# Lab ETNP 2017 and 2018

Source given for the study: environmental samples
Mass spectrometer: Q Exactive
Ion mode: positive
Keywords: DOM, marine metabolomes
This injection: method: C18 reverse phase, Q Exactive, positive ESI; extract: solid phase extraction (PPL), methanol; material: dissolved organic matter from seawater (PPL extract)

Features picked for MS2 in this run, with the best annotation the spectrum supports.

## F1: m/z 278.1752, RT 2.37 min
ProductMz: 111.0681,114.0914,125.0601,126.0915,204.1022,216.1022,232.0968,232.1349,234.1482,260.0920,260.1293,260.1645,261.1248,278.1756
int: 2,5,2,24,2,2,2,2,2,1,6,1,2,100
ann: -,C6H12NO+,C7H9O2+,C7H12NO+,C12H14NO2+ (loss of C4H10O),C13H14NO2+ (loss of C3H10O),-,-,C14H20NO2+ (loss of C2H4O),-,-,C16H22NO2+ (loss of H2O),-,precursor
ID: Ion formula C16H24NO3+; adduct and structure open.

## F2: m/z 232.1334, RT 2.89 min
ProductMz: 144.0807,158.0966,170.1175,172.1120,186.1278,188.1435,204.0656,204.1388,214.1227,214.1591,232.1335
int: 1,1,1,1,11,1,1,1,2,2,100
ann: C10H10N+ (loss of C4H8O2),C11H12N+ (loss of C3H6O2),-,C12H14N+ (loss of C2H4O2),C13H16N+ (loss of CH2O2),C13H18N+ (loss of CO2),-,C13H18NO+ (loss of CO),C14H16NO+ (loss of H2O),-,precursor
ID: Ion formula C14H18NO2+; adduct and structure open.

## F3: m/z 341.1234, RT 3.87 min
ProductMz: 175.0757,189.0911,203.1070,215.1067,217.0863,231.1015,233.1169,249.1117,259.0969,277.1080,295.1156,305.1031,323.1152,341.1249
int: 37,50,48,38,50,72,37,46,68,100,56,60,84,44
ann: C11H11O2+,C12H13O2+,C13H15O2+,C14H15O2+,C13H13O3+,C14H15O3+,C14H17O3+,C14H17O4+ (loss of C2H4O4),C15H15O4+ (loss of CH6O4),C15H17O5+ (loss of CH2O2 + H2O),-,C16H17O6+ (loss of 2 H2O),-,precursor
ID: Ion C16H21O8+, likely [M+H]+ of C16H20O8; structure open.

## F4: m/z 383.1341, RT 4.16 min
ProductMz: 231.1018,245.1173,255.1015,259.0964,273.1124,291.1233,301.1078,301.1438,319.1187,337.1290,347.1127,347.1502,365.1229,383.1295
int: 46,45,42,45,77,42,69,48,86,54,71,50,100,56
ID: Unassigned.

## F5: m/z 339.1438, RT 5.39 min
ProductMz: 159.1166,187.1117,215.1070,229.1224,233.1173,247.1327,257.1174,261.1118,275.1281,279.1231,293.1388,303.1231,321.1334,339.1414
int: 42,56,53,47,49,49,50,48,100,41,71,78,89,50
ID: Unassigned.

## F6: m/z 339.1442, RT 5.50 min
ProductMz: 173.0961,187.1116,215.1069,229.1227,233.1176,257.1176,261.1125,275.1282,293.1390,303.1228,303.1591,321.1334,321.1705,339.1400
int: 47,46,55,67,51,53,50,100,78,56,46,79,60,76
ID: Unknown.

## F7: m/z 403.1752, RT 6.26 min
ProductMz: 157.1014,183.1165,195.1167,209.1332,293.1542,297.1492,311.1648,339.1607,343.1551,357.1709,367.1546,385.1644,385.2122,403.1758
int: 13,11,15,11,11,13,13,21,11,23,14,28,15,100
ann: C12H13+,C14H15+,C15H15+,C16H17+,C20H21O2+,C19H21O3+,C20H23O3+ (loss of C2H4O4),-,C20H23O5+ (loss of C2H4O2),C21H25O5+ (loss of CH2O2),C22H23O5+ (loss of 2 H2O),C22H25O6+ (loss of H2O),-,precursor
ID: Ion formula C22H27O7+; adduct and structure open.

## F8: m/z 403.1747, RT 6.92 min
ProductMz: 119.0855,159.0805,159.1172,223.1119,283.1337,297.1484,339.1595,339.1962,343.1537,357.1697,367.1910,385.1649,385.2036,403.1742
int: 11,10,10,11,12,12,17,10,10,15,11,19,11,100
ann: C9H11+,C11H11O+,C12H15+,C16H15O+,C18H19O3+,C19H21O3+,C21H23O4+ (loss of CH2O2 + H2O),-,C20H23O5+ (loss of C2H4O2),C21H25O5+ (loss of CH2O2),-,C22H25O6+ (loss of H2O),-,precursor
ID: Ion formula C22H27O7+; adduct and structure open.

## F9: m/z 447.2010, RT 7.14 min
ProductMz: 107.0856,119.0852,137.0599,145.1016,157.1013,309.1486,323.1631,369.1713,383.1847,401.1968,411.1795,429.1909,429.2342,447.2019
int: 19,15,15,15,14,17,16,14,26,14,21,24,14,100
ann: C8H11+,C9H11+,C8H9O2+,C11H13+,C12H13+,C20H21O3+,-,-,C23H27O5+ (loss of CH2O2 + H2O),C23H29O6+ (loss of CH2O2),C24H27O6+ (loss of 2 H2O),C24H29O7+ (loss of H2O),-,precursor
ID: Ion C24H31O8+, likely [M+H]+ of C24H30O8; structure open.

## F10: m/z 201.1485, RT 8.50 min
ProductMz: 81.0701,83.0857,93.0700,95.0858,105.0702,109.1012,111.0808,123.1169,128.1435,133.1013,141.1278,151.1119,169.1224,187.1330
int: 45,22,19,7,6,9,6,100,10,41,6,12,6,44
ann: C6H9+,C6H11+,C7H9+,C7H11+,C8H9+ (loss of C3H12O3),C8H13+ (loss of C3H8O3),C7H11O+ (loss of C4H10O2),C9H15+ (loss of C2H6O3),-,C10H13+ (loss of CH8O3),C9H17O+ (loss of C2H4O2),C10H15O+ (loss of CH6O2),C10H17O2+ (loss of CH4O),C10H19O3+ (loss of CH2)
ID: Ion formula C11H21O3+; adduct and structure open.

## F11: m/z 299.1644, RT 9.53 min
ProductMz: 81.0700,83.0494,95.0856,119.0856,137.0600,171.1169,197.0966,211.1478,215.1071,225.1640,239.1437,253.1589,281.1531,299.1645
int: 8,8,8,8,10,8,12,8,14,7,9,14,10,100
ann: C6H9+,C5H7O+,C7H11+,C9H11+,C8H9O2+,C13H15+,C14H13O+,C16H19+ (loss of C3H4O3),C14H15O2+ (loss of C5H8O),C17H21+ (loss of C2H2O3),C17H19O+ (loss of C2H4O2),C18H21O+ (loss of CH2O2),C19H21O2+ (loss of H2O),precursor
ID: Ion formula C19H23O3+; adduct and structure open.

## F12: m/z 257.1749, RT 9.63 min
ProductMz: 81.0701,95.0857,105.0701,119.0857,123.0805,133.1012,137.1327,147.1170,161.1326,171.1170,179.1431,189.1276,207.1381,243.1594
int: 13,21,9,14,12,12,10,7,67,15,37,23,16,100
ann: C6H9+,C7H11+,C8H9+,C9H11+,C8H11O+,C10H13+,C10H17+,C11H15+,C12H17+ (loss of C2H8O4),C13H15+ (loss of CH10O4),C12H19O+ (loss of C2H6O3),C13H17O+ (loss of CH8O3),C13H19O2+ (loss of CH6O2),C13H23O4+ (loss of CH2)
ID: Ion formula C14H25O4+; adduct and structure open.
